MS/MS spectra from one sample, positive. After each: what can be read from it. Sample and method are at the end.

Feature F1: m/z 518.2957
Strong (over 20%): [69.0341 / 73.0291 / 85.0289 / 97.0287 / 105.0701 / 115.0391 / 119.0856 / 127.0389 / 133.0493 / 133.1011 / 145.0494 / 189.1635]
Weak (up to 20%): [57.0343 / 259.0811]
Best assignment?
Ion C25H44NO10+, likely [M+NH4]+ of C25H40O10; structure open. Estimated probability 0.99. Collision energy 27.5.
Peaks:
- 259.0811 = C11H15O7+
- 189.1635 = C14H21+
- 145.0494 = C6H9O4+
- 133.1011 = C10H13+
- 133.0493 = C5H9O4+
- 127.0389 = C6H7O3+
- 119.0856 = C9H11+
- 115.0391 = C5H7O3+
- 105.0701 = C8H9+
- 97.0287 = C5H5O2+
- 85.0289 = C4H5O2+
- 73.0291 = C3H5O2+
- 69.0341 = C4H5O+
- 57.0343 = C3H5O+

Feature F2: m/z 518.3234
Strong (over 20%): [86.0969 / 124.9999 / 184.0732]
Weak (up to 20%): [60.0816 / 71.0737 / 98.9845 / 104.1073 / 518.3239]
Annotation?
[M+H]+ of LPC 18:3, C26H48NO7P (rule-based lipid annotation). Collision energy 27.5.
Peaks:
- 518.3239 = C26H49NO7P+ (precursor)
- 184.0732 = C5H15NO4P+
- 124.9999 = C2H6O4P+
- 86.0969 = C5H12N+
- 60.0816 = C3H10N+

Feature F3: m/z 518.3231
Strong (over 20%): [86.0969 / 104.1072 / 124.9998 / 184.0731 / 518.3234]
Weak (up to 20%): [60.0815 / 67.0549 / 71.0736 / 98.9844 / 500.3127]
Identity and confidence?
Fragments are those of a lysophosphatidylcholine. Mass fits LPC 18:3, C26H48NO7P, as [M+H]+. Double-bond position and branching are not determined. Collision energy 27.5.
Peaks:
- 518.3234 = C26H49NO7P+ (precursor)
- 500.3127 = C26H47NO6P+ loss of H2O
- 184.0731 = C5H15NO4P+
- 124.9998 = C2H6O4P+
- 104.1072 = C5H14NO+
- 86.0969 = C5H12N+
- 60.0815 = C3H10N+
